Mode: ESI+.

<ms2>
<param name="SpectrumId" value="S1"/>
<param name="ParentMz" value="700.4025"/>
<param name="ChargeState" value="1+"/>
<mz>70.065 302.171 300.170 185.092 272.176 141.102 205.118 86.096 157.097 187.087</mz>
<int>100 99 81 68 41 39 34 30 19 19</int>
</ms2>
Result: C35H54N7O8+; most likely C35H53N7O8 as [M+H]+. No structure assigned. Class: Polypeptides. tR 3.9 min.
Peak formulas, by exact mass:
- 70.065 C4H8N+
- 86.096 C5H12N+
- 141.102 C7H13N2O+
- 157.097 C7H13N2O2+
- 185.092 C8H13N2O3+
- 187.087 C11H11N2O+
- 205.118 C8H17N2O4+
- 272.176 C16H22N3O+
- 300.170 C17H22N3O2+
- 302.171 C13H24N3O5+

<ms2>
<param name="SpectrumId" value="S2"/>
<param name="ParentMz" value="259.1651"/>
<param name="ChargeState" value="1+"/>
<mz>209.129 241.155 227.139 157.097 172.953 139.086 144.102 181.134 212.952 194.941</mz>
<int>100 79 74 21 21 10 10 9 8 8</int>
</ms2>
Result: C12H23N2O4+; most likely C12H22N2O4 as [M+H]+. No structure assigned. Class: Carboxylic acids and derivatives. tR 3.9 min.
Peak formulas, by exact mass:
- 139.086 C7H11N2O+ loss of C5H12O3
- 144.102 C7H14NO2+ loss of C5H9NO2
- 157.097 C7H13N2O2+ loss of C5H10O2
- 181.134 C10H17N2O+ loss of C2H6O3
- 209.129 C11H17N2O2+ loss of CH6O2
- 227.139 C11H19N2O3+ loss of CH4O
- 241.155 C12H21N2O3+ loss of H2O

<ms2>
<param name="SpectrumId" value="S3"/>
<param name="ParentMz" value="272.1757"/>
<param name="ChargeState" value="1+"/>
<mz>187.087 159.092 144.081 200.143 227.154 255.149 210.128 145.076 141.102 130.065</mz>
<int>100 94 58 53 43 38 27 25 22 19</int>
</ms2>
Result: Composition C16H22N3O+; not identified further. tR 4.0 min.
Peak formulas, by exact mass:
- 130.065 C9H8N+ loss of C7H14N2O
- 141.102 C7H13N2O+ loss of C9H9N
- 144.081 C10H10N+ loss of C6H12N2O
- 145.076 C9H9N2+ loss of C7H13NO
- 159.092 C10H11N2+ loss of C6H11NO
- 187.087 C11H11N2O+ loss of C5H11N
- 200.143 C14H18N+ loss of C2H4N2O
- 210.128 C15H16N+ loss of CH6N2O
- 227.154 C15H19N2+ loss of CH3NO
- 255.149 C16H19N2O+ loss of NH3

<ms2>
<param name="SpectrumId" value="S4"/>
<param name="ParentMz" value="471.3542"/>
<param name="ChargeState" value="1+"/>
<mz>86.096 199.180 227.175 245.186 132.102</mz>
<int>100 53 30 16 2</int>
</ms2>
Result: Composition C24H47N4O5+; not identified further. tR 4.0 min.
Peak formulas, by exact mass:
- 86.096 C5H12N+
- 199.180 C11H23N2O+
- 227.175 C12H23N2O2+
- 245.186 C12H25N2O3+

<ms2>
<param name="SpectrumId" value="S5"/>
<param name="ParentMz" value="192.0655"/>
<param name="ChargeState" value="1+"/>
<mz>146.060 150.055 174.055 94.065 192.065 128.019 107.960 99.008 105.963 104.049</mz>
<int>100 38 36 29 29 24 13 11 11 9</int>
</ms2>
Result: C10H10NO3+; most likely C10H9NO3 as [M+H]+. No structure assigned. tR 4.1 min.
Peak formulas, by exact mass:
- 94.065 C6H8N+ loss of C4H2O3
- 99.008 C4H3O3+ loss of C6H7N
- 104.049 C7H6N+ loss of C3H4O3
- 146.060 C9H8NO+ loss of CH2O2
- 150.055 C8H8NO2+ loss of C2H2O
- 174.055 C10H8NO2+ loss of H2O
- 192.065 precursor

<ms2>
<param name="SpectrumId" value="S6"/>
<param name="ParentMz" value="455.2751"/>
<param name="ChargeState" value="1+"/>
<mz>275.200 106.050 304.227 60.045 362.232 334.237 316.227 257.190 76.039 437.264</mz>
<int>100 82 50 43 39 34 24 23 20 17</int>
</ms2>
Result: C23H39N2O7+; most likely C23H38N2O7 as [M+H]+. No structure assigned. tR 4.1 min.
Peak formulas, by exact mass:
- 60.045 C2H6NO+
- 76.039 C2H6NO2+
- 106.050 C3H8NO3+
- 257.190 C18H25O+ loss of C5H14N2O6
- 275.200 C18H27O2+ loss of C5H12N2O5
- 304.227 C19H30NO2+ loss of C4H9NO5
- 316.227 C20H30NO2+ loss of C3H9NO5
- 334.237 C20H32NO3+ loss of C3H7NO4
- 362.232 C21H32NO4+ loss of C2H7NO3
- 437.264 C23H37N2O6+ loss of H2O

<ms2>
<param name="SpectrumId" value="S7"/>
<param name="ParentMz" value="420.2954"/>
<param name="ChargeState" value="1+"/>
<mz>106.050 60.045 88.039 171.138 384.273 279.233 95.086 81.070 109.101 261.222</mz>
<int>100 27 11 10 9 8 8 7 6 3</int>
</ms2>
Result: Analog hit: 3-hydroxytetradecanoyl serine | CCCCCCCCCCCC(O)CC(=O)NC(CO)C(=O)O | [M+H]+ | delta +88.0524 | +C4H8O2. Ion C21H42NO7+, neutral C21H41NO7. The scaffold is a hypothesis. tR 4.2 min.
Peak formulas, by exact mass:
- 60.045 C2H6NO+
- 81.070 C6H9+
- 88.039 C3H6NO2+
- 95.086 C7H11+
- 106.050 C3H8NO3+
- 109.101 C8H13+
- 171.138 C10H19O2+
- 279.233 C18H31O2+ loss of C3H11NO5
- 384.273 C21H38NO5+ loss of 2 H2O

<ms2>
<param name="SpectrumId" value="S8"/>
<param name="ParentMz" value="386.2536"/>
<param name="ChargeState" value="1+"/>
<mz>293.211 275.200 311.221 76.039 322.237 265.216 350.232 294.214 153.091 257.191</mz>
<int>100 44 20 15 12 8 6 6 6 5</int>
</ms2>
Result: C20H36NO6+; most likely C20H35NO6 as [M+H]+. No structure assigned. Class: Carboxylic acids and derivatives. tR 4.2 min.
Peak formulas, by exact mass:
- 76.039 C2H6NO2+
- 153.091 C9H13O2+
- 257.191 C18H25O+ loss of C2H11NO5
- 265.216 C17H29O2+ loss of C3H7NO4
- 275.200 C18H27O2+ loss of C2H9NO4
- 293.211 C18H29O3+ loss of C2H7NO3
- 311.221 C18H31O4+ loss of C2H5NO2
- 322.237 C19H32NO3+ loss of CH2O2 + H2O
- 350.232 C20H32NO4+ loss of 2 H2O

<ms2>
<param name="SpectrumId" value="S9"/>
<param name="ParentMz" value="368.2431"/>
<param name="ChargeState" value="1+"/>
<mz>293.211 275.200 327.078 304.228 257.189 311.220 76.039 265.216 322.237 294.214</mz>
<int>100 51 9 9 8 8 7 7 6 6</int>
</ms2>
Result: Composition C20H34NO5+; not identified further. Class: Carboxylic acids and derivatives. tR 4.2 min.
Peak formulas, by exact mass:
- 76.039 C2H6NO2+
- 257.189 C18H25O+ loss of C2H9NO4
- 265.216 C17H29O2+ loss of C3H5NO3
- 275.200 C18H27O2+ loss of C2H7NO3
- 293.211 C18H29O3+ loss of C2H5NO2
- 304.228 C19H30NO2+ loss of CH2O2 + H2O
- 311.220 C18H31O4+ loss of C2H3NO
- 322.237 C19H32NO3+ loss of CH2O2

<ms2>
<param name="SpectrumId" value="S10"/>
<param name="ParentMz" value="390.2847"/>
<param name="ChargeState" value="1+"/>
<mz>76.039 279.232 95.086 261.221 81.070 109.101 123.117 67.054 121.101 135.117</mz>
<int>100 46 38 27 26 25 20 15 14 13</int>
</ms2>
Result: C20H40NO6+; most likely C20H39NO6 as [M+H]+. No structure assigned. Class: Carboxylic acids and derivatives. tR 4.3 min.
Possible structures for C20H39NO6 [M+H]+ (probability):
- O=C(O)CNC(=O)CCCCCCCC(O)C(O)CCCCCCCCO (in silico) (0.12)
- something else (0.88)
Peak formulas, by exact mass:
- 67.054 C5H7+
- 76.039 C2H6NO2+
- 81.070 C6H9+
- 95.086 C7H11+
- 109.101 C8H13+
- 121.101 C9H13+
- 123.117 C9H15+
- 135.117 C10H15+
- 261.221 C18H29O+ loss of C2H11NO5
- 279.232 C18H31O2+ loss of C2H9NO4

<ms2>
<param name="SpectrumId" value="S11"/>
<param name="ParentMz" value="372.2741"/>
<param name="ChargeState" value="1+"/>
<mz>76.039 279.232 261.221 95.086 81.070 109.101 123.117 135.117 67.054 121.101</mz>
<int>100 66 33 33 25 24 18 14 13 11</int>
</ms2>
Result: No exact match. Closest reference: 3-hydroxyhexadecanoyl glycine, CCCCCCCCCCCCCC(O)CC(=O)NCC(=O)O ([M+H]+ 330.2639), shifted by +42.0106 (+C2H2O). Formula C20H37NO5, [M+H]+. The link is tentative. tR 4.3 min.
Peak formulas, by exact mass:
- 67.054 C5H7+
- 76.039 C2H6NO2+
- 81.070 C6H9+
- 95.086 C7H11+
- 109.101 C8H13+
- 121.101 C9H13+
- 123.117 C9H15+
- 135.117 C10H15+
- 261.221 C18H29O+ loss of C2H9NO4
- 279.232 C18H31O2+ loss of C2H7NO3

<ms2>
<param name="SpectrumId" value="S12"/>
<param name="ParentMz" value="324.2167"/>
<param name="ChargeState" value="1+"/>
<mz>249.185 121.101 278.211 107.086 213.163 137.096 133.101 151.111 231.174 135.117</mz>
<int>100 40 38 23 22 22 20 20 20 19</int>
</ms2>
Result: C18H30NO4+; most likely C18H29NO4 as [M+H]+. No structure assigned. Class: Carboxylic acids and derivatives. tR 4.4 min.
Peak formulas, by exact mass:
- 107.086 C8H11+
- 121.101 C9H13+
- 133.101 C10H13+ loss of C8H17NO4
- 135.117 C10H15+ loss of C8H15NO4
- 137.096 C9H13O+ loss of C9H17NO3
- 151.111 C10H15O+ loss of C8H15NO3
- 213.163 C16H21+ loss of C2H9NO4
- 231.174 C16H23O+ loss of C2H7NO3
- 249.185 C16H25O2+ loss of C2H5NO2
- 278.211 C17H28NO2+ loss of CH2O2

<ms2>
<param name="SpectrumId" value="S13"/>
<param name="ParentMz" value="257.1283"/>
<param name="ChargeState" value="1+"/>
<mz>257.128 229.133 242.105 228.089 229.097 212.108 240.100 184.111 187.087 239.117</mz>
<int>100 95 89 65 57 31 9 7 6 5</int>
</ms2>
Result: Composition C15H17N2O2+; not identified further. tR 4.4 min.
Peak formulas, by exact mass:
- 184.111 C13H14N+ loss of C2H3NO2
- 187.087 C11H11N2O+ loss of C4H6O
- 228.089 C13H12N2O2+•
- 229.097 C13H13N2O2+ loss of C2H4
- 229.133 C14H17N2O+ loss of CO
- 239.117 C15H15N2O+ loss of H2O
- 242.105 C14H14N2O2+•
- 257.128 precursor

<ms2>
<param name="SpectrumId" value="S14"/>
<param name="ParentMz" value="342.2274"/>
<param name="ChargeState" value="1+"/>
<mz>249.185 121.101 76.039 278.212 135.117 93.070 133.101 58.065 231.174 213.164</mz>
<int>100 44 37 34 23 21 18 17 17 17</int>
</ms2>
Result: C18H32NO5+; most likely C18H31NO5 as [M+H]+. No structure assigned. tR 4.4 min.
Peak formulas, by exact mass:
- 58.065 C3H8N+
- 76.039 C2H6NO2+
- 93.070 C7H9+
- 121.101 C9H13+
- 133.101 C10H13+
- 135.117 C10H15+
- 213.164 C16H21+ loss of C2H11NO5
- 231.174 C16H23O+ loss of C2H9NO4
- 249.185 C16H25O2+ loss of C2H7NO3
- 278.212 C17H28NO2+ loss of CH2O2 + H2O

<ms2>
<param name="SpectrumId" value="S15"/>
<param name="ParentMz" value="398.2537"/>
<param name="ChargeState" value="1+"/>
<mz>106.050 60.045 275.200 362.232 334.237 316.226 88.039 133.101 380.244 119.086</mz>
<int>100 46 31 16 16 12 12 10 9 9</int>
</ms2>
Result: Composition C21H36NO6+; not identified further. tR 4.5 min.
Peak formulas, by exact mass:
- 60.045 C2H6NO+
- 88.039 C3H6NO2+
- 106.050 C3H8NO3+
- 119.086 C9H11+
- 133.101 C10H13+
- 275.200 C18H27O2+ loss of C3H9NO4
- 334.237 C20H32NO3+ loss of CH2O2 + H2O
- 362.232 C21H32NO4+ loss of 2 H2O
- 380.244 C21H34NO5+ loss of H2O

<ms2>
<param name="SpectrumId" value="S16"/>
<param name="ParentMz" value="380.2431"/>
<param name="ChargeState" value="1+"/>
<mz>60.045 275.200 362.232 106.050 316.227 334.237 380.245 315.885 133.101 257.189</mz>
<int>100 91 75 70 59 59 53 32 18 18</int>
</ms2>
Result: Composition C21H34NO5+; not identified further. tR 4.5 min.
Peak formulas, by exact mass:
- 60.045 C2H6NO+
- 106.050 C3H8NO3+
- 133.101 C10H13+
- 257.189 C18H25O+ loss of C3H9NO4
- 275.200 C18H27O2+ loss of C3H7NO3
- 316.227 C20H30NO2+ loss of CH2O2 + H2O
- 334.237 C20H32NO3+ loss of CH2O2
- 362.232 C21H32NO4+ loss of H2O
- 380.245 precursor

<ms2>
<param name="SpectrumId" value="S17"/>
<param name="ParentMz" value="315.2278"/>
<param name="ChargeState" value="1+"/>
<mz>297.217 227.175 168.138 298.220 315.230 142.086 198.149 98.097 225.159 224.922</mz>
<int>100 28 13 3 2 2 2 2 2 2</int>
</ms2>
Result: C16H31N2O4+; most likely C16H30N2O4 as [M+H]+. No structure assigned. tR 4.5 min.
Peak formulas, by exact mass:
- 168.138 C10H18NO+ loss of C6H13NO3
- 227.175 C12H23N2O2+ loss of C4H8O2
- 297.217 C16H29N2O3+ loss of H2O
- 315.230 precursor

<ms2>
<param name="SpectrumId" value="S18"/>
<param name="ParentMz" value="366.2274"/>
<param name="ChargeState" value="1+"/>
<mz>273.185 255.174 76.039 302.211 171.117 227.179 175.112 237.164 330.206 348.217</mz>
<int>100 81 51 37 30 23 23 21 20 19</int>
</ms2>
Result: Composition C20H32NO5+; not identified further. Class: Carboxylic acids and derivatives. tR 4.5 min.
Peak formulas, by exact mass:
- 76.039 C2H6NO2+
- 171.117 C13H15+ loss of C7H17NO5
- 175.112 C12H15O+ loss of C8H17NO4
- 227.179 C17H23+ loss of C3H9NO5
- 237.164 C18H21+ loss of C2H11NO5
- 255.174 C18H23O+ loss of C2H9NO4
- 273.185 C18H25O2+ loss of C2H7NO3
- 302.211 C19H28NO2+ loss of CH2O2 + H2O
- 330.206 C20H28NO3+ loss of 2 H2O
- 348.217 C20H30NO4+ loss of H2O

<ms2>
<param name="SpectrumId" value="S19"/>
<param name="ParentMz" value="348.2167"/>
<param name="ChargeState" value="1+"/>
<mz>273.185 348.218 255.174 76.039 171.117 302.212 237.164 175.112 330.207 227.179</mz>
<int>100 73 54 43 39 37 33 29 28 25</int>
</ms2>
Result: Composition C20H30NO4+; not identified further. Class: Carboxylic acids and derivatives. Co-elutes with S18, which gives this ion as a fragment: possibly formed in the source. tR 4.5 min.
Peak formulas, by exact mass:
- 76.039 C2H6NO2+
- 171.117 C13H15+ loss of C7H15NO4
- 175.112 C12H15O+ loss of C8H15NO3
- 227.179 C17H23+ loss of C3H7NO4
- 237.164 C18H21+ loss of C2H9NO4
- 255.174 C18H23O+ loss of C2H7NO3
- 273.185 C18H25O2+ loss of C2H5NO2
- 302.212 C19H28NO2+ loss of CH2O2
- 330.207 C20H28NO3+ loss of H2O
- 348.218 precursor

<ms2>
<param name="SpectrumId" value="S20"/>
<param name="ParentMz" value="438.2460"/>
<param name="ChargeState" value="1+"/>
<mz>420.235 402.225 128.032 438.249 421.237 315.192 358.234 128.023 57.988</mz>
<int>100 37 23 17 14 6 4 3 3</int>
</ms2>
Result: Formula only (level 4): C21H37NO7, [M+Na]+. tR 4.6 min.
Peak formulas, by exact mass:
- 128.032 C3H7NNaO3+
- 315.192 C18H28NaO3+ loss of C3H9NO4
- 358.234 C20H33NNaO3+ loss of CH4O4
- 420.235 C21H35NNaO6+ loss of H2O
- 438.249 precursor

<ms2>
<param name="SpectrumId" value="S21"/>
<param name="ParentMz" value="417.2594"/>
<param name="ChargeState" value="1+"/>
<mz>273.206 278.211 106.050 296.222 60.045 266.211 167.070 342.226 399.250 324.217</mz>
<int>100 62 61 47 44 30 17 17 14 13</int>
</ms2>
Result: C20H37N2O7+; most likely C20H36N2O7 as [M+H]+. No structure assigned. tR 4.6 min.
Possible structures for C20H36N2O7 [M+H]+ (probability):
- O=C(O)CNC(=O)CCCCCCCCCCCCCC(=O)NC(CO)C(=O)O (in silico) (0.14)
- O=C(O)CCCCCCCCCCCCCC(=O)NC(CO)C(=O)NCC(=O)O (in silico) (0.07)
- O=C(O)CCCCCCCCCCCCCC(=O)NCC(=O)NC(CO)C(=O)O (in silico) (0.03)
- something else (0.76)
Peak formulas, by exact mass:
- 60.045 C2H6NO+
- 106.050 C3H8NO3+
- 167.070 C9H11O3+
- 266.211 C16H28NO2+ loss of C4H9NO5
- 273.206 C15H29O4+ loss of C5H8N2O3
- 278.211 C17H28NO2+ loss of C3H9NO5
- 296.222 C17H30NO3+ loss of C3H7NO4
- 324.217 C18H30NO4+ loss of C2H7NO3
- 342.226 C18H32NO5+ loss of C2H5NO2
- 399.250 C20H35N2O6+ loss of H2O

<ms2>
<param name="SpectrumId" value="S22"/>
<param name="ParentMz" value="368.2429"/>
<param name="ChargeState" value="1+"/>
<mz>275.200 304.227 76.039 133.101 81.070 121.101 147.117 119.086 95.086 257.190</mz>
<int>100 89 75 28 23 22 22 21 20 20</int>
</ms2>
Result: C20H34NO5+; most likely C20H33NO5 as [M+H]+. No structure assigned. tR 4.7 min.
Peak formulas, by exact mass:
- 76.039 C2H6NO2+
- 81.070 C6H9+
- 95.086 C7H11+
- 119.086 C9H11+
- 121.101 C9H13+
- 133.101 C10H13+
- 147.117 C11H15+
- 257.190 C18H25O+ loss of C2H9NO4
- 275.200 C18H27O2+ loss of C2H7NO3
- 304.227 C19H30NO2+ loss of CH2O2 + H2O

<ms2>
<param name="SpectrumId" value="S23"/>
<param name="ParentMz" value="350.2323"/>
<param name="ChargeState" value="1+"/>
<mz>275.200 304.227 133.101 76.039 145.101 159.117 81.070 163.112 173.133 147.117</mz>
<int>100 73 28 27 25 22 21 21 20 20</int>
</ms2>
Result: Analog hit: FA 18:2;O3 | [M+H-2H2O]+ | delta +57.0215 | +C2H3NO. That gives C20H32NO4+. The scaffold is a hypothesis. tR 4.7 min.
Peak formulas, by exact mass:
- 81.070 C6H9+
- 133.101 C10H13+
- 145.101 C11H13+
- 147.117 C11H15+
- 159.117 C12H15+ loss of C8H17NO4
- 163.112 C11H15O+ loss of C9H17NO3
- 173.133 C13H17+ loss of C7H15NO4
- 275.200 C18H27O2+ loss of C2H5NO2
- 304.227 C19H30NO2+ loss of CH2O2

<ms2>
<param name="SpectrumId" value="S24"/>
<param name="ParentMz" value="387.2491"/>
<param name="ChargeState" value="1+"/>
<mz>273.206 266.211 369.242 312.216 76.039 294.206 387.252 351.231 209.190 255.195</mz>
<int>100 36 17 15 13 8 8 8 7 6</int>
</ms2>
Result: Tentative composition C19H35N2O6+. tR 4.8 min.
Peak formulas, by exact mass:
- 76.039 C2H6NO2+
- 209.190 C14H25O+ loss of C5H10N2O5
- 255.195 C15H27O3+ loss of C4H8N2O3
- 266.211 C16H28NO2+ loss of C3H7NO4
- 273.206 C15H29O4+ loss of C4H6N2O2
- 294.206 C17H28NO3+ loss of C2H7NO3
- 312.216 C17H30NO4+ loss of C2H5NO2
- 387.252 precursor

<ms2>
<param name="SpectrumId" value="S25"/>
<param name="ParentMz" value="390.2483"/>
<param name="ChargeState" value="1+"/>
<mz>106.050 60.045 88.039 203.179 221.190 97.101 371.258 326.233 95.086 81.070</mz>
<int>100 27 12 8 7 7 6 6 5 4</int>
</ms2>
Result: Tentative composition C19H36NO7+. tR 4.8 min.
Peak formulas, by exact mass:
- 60.045 C2H6NO+
- 88.039 C3H6NO2+
- 95.086 C7H11+
- 97.101 C7H13+
- 106.050 C3H8NO3+
- 203.179 C15H23+ loss of C4H13NO7
- 221.190 C15H25O+ loss of C4H11NO6
- 326.233 C18H32NO4+ loss of CH2O2 + H2O

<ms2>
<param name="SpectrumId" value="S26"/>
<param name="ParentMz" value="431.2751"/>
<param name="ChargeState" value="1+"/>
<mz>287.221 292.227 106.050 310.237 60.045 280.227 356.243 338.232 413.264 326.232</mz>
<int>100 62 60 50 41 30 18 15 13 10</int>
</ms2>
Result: C21H39N2O7+; most likely C21H38N2O7 as [M+H]+. No structure assigned. Class: Carboxylic acids and derivatives. tR 4.9 min.
Possible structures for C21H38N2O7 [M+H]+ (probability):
- O=C(O)CNC(=O)CCCCCCCCCCCCCCC(=O)NC(CO)C(=O)O (in silico) (0.05)
- O=C(O)CCCCCCCCCCCCCCC(=O)NC(CO)C(=O)NCC(=O)O (in silico) (0.05)
- something else (0.90)
Peak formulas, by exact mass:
- 60.045 C2H6NO+
- 106.050 C3H8NO3+
- 280.227 C17H30NO2+ loss of C4H9NO5
- 287.221 C16H31O4+ loss of C5H8N2O3
- 292.227 C18H30NO2+ loss of C3H9NO5
- 310.237 C18H32NO3+ loss of C3H7NO4
- 326.232 C18H32NO4+ loss of C3H7NO3
- 338.232 C19H32NO4+ loss of C2H7NO3
- 356.243 C19H34NO5+ loss of C2H5NO2
- 413.264 C21H37N2O6+ loss of H2O

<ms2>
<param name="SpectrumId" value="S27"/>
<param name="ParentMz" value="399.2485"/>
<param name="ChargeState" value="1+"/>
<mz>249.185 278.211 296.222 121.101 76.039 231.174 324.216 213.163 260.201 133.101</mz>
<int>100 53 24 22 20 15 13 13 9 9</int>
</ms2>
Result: C20H35N2O6+; most likely C20H34N2O6 as [M+H]+. No structure assigned. tR 4.9 min.
Possible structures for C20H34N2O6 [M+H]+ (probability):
- O=C(O)CNC(=O)CCCCCC=CCCCCCCCC(=O)NCC(=O)O (in silico) (0.16)
- something else (0.84)
Peak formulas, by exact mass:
- 76.039 C2H6NO2+
- 121.101 C9H13+
- 133.101 C10H13+
- 213.163 C16H21+ loss of C4H14N2O6
- 231.174 C16H23O+ loss of C4H12N2O5
- 249.185 C16H25O2+ loss of C4H10N2O4
- 260.201 C17H26NO+ loss of C3H9NO5
- 278.211 C17H28NO2+ loss of C3H7NO4
- 296.222 C17H30NO3+ loss of C3H5NO3
- 324.216 C18H30NO4+ loss of C2H5NO2

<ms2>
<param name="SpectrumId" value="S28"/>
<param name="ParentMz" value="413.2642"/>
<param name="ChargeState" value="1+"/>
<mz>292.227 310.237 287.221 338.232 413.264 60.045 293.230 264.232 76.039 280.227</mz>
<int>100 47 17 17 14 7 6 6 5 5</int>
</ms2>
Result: Tentative composition C21H37N2O6+. tR 4.9 min.
Peak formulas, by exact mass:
- 60.045 C2H6NO+
- 76.039 C2H6NO2+
- 264.232 C17H30NO+ loss of C4H7NO5
- 280.227 C17H30NO2+ loss of C4H7NO4
- 287.221 C16H31O4+ loss of C5H6N2O2
- 292.227 C18H30NO2+ loss of C3H7NO4
- 310.237 C18H32NO3+ loss of C3H5NO3
- 338.232 C19H32NO4+ loss of C2H5NO2
- 413.264 precursor

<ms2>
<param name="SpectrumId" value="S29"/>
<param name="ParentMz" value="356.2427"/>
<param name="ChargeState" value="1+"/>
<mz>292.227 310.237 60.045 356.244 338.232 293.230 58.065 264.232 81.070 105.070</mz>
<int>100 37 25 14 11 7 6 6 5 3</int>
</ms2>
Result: Composition C19H34NO5+; not identified further. Co-elutes with S26, which gives this ion as a fragment: possibly formed in the source. tR 4.9 min.
Peak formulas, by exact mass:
- 58.065 C3H8N+
- 60.045 C2H6NO+
- 81.070 C6H9+
- 264.232 C17H30NO+ loss of C2H4O4
- 292.227 C18H30NO2+ loss of CH2O2 + H2O
- 310.237 C18H32NO3+ loss of CH2O2
- 338.232 C19H32NO4+ loss of H2O
- 356.244 precursor

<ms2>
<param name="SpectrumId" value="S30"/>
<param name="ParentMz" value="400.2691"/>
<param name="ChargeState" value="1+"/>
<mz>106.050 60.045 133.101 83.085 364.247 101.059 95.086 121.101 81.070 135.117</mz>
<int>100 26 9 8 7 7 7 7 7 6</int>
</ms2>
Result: C21H38NO6+; most likely C21H37NO6 as [M+H]+. No structure assigned. Class: Carboxylic acids and derivatives. tR 5.0 min.
Peak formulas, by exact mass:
- 60.045 C2H6NO+
- 81.070 C6H9+
- 83.085 C6H11+
- 95.086 C7H11+
- 101.059 C5H9O2+
- 106.050 C3H8NO3+
- 121.101 C9H13+
- 133.101 C10H13+
- 135.117 C10H15+
- 364.247 C21H34NO4+ loss of 2 H2O

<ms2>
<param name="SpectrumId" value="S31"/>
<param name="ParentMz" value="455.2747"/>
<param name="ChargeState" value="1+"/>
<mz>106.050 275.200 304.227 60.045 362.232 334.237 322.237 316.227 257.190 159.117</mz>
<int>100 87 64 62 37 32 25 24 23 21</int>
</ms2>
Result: C23H39N2O7+; most likely C23H38N2O7 as [M+H]+. No structure assigned. tR 5.0 min.
Peak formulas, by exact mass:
- 60.045 C2H6NO+
- 106.050 C3H8NO3+
- 159.117 C12H15+
- 257.190 C18H25O+ loss of C5H14N2O6
- 275.200 C18H27O2+ loss of C5H12N2O5
- 304.227 C19H30NO2+ loss of C4H9NO5
- 316.227 C20H30NO2+ loss of C3H9NO5
- 322.237 C19H32NO3+ loss of C4H7NO4
- 334.237 C20H32NO3+ loss of C3H7NO4
- 362.232 C21H32NO4+ loss of C2H7NO3

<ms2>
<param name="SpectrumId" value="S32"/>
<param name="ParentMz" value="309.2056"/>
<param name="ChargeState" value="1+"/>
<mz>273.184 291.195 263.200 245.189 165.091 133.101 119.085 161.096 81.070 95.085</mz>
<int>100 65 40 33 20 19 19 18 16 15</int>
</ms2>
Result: Composition C18H29O4+; not identified further. tR 5.0 min.
Peak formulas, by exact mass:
- 81.070 C6H9+
- 95.085 C7H11+
- 119.085 C9H11+ loss of C9H18O4
- 133.101 C10H13+ loss of C8H16O4
- 161.096 C11H13O+ loss of C7H16O3
- 165.091 C10H13O2+ loss of C8H16O2
- 263.200 C17H27O2+ loss of CH2O2
- 273.184 C18H25O2+ loss of 2 H2O
- 291.195 C18H27O3+ loss of H2O

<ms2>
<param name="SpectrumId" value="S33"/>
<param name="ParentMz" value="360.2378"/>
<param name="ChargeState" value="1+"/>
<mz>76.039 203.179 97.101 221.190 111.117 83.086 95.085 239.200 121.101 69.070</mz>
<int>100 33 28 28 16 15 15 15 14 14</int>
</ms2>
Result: C18H34NO6+; most likely C18H33NO6 as [M+H]+. No structure assigned. Class: Carboxylic acids and derivatives. tR 5.1 min.
Peak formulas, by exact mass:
- 69.070 C5H9+
- 76.039 C2H6NO2+
- 83.086 C6H11+
- 95.085 C7H11+
- 97.101 C7H13+
- 111.117 C8H15+
- 121.101 C9H13+
- 203.179 C15H23+ loss of C3H11NO6
- 221.190 C15H25O+ loss of C3H9NO5
- 239.200 C15H27O2+ loss of C3H7NO4

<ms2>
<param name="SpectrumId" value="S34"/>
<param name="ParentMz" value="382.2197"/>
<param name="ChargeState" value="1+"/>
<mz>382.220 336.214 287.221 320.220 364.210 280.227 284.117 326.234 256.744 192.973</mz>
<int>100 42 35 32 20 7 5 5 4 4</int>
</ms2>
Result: C18H33NNaO6+; most likely C18H33NO6 as [M+Na]+. No structure assigned. tR 5.1 min.
Possible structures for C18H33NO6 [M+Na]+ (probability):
- 2-[2-(dodecylamino)-2-oxoethyl]-2-hydroxybutanedioic acid, CCCCCCCCCCCCNC(=O)CC(O)(CC(=O)O)C(=O)O (0.15)
- CCCCCCCCC(O)CCC1C(O)C(C)N=C(O)C1(O)C(=O)O (in silico) (0.07)
- something else (0.78)
Peak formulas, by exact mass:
- 280.227 C17H30NO2+ loss of CH3NaO4
- 287.221 C16H31O4+ loss of C2H2NNaO2
- 320.220 C17H31NNaO3+ loss of CH2O3
- 336.214 C17H31NNaO4+ loss of CH2O2
- 364.210 C18H31NNaO5+ loss of H2O
- 382.220 precursor

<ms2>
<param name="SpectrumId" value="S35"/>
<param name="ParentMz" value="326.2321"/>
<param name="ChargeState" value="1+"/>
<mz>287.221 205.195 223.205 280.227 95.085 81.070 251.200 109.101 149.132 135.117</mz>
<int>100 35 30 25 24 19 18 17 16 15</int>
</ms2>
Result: Composition C18H32NO4+; not identified further. tR 5.1 min.
Peak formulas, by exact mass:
- 81.070 C6H9+
- 95.085 C7H11+
- 109.101 C8H13+
- 135.117 C10H15+ loss of C8H17NO4
- 149.132 C11H17+ loss of C7H15NO4
- 205.195 C15H25+ loss of C3H7NO4
- 223.205 C15H27O+ loss of C3H5NO3
- 251.200 C16H27O2+ loss of C2H5NO2
- 280.227 C17H30NO2+ loss of CH2O2
- 287.221 C16H31O4+ loss of C2HN

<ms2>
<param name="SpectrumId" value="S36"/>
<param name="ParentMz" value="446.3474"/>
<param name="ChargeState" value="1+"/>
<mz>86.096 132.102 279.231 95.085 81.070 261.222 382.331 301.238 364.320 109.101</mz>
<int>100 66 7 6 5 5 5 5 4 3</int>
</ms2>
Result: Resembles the [M+H]+ spectrum of Ile/Leu-gMCA (CCC(C)C(NC(=O)CCC(C)C1CCC2C3C(O)C(O)C4CC(O)CCC4(C)C3CCC12C)C(=O)O, m/z 522.3789); the precursor differs by -C6H4. Formula C24H47NO6, [M+H]+. The formula is firmer than the structure. tR 5.1 min.
Peak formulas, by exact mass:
- 81.070 C6H9+
- 86.096 C5H12N+
- 95.085 C7H11+
- 109.101 C8H13+
- 132.102 C6H14NO2+
- 364.320 C23H42NO2+ loss of CH6O4

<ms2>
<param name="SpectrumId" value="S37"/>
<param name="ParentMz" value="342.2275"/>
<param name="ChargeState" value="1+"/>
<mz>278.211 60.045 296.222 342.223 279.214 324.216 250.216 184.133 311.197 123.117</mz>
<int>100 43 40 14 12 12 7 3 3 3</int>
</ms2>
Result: Composition C18H32NO5+; not identified further. tR 5.2 min.
Peak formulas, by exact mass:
- 60.045 C2H6NO+
- 250.216 C16H28NO+ loss of C2H4O4
- 278.211 C17H28NO2+ loss of CH2O2 + H2O
- 296.222 C17H30NO3+ loss of CH2O2
- 324.216 C18H30NO4+ loss of H2O

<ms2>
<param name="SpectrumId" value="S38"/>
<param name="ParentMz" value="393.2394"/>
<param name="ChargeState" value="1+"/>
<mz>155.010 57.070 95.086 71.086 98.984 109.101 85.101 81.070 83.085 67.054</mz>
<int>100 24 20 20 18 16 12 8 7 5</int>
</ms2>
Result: Composition C19H38O6P+; not identified further. Class: Glycerophospholipids. tR 5.2 min.
Possible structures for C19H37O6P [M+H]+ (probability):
- CPA(16:0/0:0), CCCCCCCCCCCCCCCC(=O)OCC1COP(=O)(O)O1 (0.30)
- something else (0.70)
Peak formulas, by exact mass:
- 57.070 C4H9+
- 67.054 C5H7+
- 71.086 C5H11+
- 81.070 C6H9+
- 83.085 C6H11+
- 85.101 C6H13+
- 95.086 C7H11+
- 98.984 H4O4P+
- 109.101 C8H13+
- 155.010 C3H8O5P+

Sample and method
Species named by the depositors: Mammalia
MS platform: Q Exactive
Material: in vitro digested food
Extract: 50% methanol
Method: LC-MS/MS, Q Exactive, DDA
Dataset: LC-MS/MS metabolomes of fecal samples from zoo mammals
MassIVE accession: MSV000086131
